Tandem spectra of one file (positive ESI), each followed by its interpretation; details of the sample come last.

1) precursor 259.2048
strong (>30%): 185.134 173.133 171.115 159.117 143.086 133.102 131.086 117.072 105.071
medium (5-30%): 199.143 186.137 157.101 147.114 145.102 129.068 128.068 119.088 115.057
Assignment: Composition C18H27O+; not identified further. Retention 6.5 min.
Assigned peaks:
- m/z 105.071 C8H9+ (C10H18O lost)
- m/z 131.086 C10H11+ (C8H16O lost)
- m/z 133.102 C10H13+ (C8H14O lost)
- m/z 143.086 C11H11+ (C7H16O lost)
- m/z 145.102 C11H13+ (C7H14O lost)
- m/z 157.101 C12H13+ (C6H14O lost)
- m/z 159.117 C12H15+ (C6H12O lost)
- m/z 173.133 C13H17+ (C5H10O lost)

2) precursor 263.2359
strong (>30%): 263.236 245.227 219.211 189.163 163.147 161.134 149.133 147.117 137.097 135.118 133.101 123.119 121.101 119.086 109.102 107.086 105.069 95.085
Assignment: Composition C18H31O+; not identified further. Likely class: Fatty Acyls. Retention 7.1 min.
Assigned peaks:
- m/z 95.085 C7H11+ (C11H20O lost)
- m/z 105.069 C8H9+ (C10H22O lost)
- m/z 107.086 C8H11+ (C10H20O lost)
- m/z 109.102 C8H13+ (C10H18O lost)
- m/z 119.086 C9H11+ (C9H20O lost)
- m/z 121.101 C9H13+ (C9H18O lost)
- m/z 133.101 C10H13+ (C8H18O lost)
- m/z 135.118 C10H15+ (C8H16O lost)
- m/z 137.097 C9H13O+ (C9H18 lost)
- m/z 147.117 C11H15+ (C7H16O lost)
- m/z 149.133 C11H17+ (C7H14O lost)
- m/z 163.147 C12H19+ (C6H12O lost)
- m/z 189.163 C14H21+ (C4H10O lost)
- m/z 219.211 C16H27+ (C2H4O lost)
- m/z 245.227 C18H29+ (H2O lost)
- m/z 263.236 C18H31O+ (precursor)

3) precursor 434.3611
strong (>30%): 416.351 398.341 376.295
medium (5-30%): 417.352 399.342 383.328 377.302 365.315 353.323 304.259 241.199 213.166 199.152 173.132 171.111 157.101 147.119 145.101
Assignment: Composition C27H48NO3+; not identified further. Retention 7.7 min.
Assigned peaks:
- m/z 145.101 C11H13+
- m/z 157.101 C12H13+
- m/z 173.132 C13H17+
- m/z 213.166 C16H21+
- m/z 353.323 C26H41+ (CH7NO3 lost)
- m/z 377.302 C24H41O3+ (C3H7N lost)
- m/z 398.341 C27H44NO+ (2 H2O lost)
- m/z 416.351 C27H46NO2+ (H2O lost)
Ranked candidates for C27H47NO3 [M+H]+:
- CC(C)CCCC(C)C1CCC2C3CC(=NO)C4(O)CC(O)CCC4(C)C3CCC12C, p=0.15
- CC(C)CCCC(C)C1CCC2C3C(CCC12C)C1(C)CCC(O)CC1(O)C3C=NO, p=0.08
- CC(C)CCCC(C)C1CCC2C3CC(=NO)C4C(O)C(O)CCC4(C)C3CCC12C, p=0.07
- CC(C)CCCC(C)C1CCC2C3C(O)C(=NO)C4CC(O)CCC4(C)C3CCC12C, p=0.06
- something else, p=0.64

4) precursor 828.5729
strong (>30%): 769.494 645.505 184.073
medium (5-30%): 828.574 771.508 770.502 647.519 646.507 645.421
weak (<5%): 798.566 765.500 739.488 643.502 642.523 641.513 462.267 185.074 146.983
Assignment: Tentative composition C43H84NNaO10P+. Another ion of the same compound would help confirm this. Retention 8.4 min.
Assigned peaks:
- m/z 769.494 C40H75NaO10P+ (C3H9N lost)
- m/z 828.574 C43H84NNaO10P+ (precursor)

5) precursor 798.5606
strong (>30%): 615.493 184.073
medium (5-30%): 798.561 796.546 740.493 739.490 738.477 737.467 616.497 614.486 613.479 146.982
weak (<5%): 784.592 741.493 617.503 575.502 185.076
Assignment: Composition C42H82NNaO9P+; not identified further. Likely class: Glycerophospholipids. Retention 8.6 min.
Assigned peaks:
- m/z 146.982 C2H5NaO4P+
- m/z 739.490 C39H73NaO9P+ (C3H9N lost)
- m/z 798.561 C42H82NNaO9P+ (precursor)

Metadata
Source given for the study: animalia
MS platform: maXis
Preparation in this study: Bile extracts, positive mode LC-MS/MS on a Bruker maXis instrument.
Method: positive mode LC-MS/MS, maXis
Material: bile
Dataset: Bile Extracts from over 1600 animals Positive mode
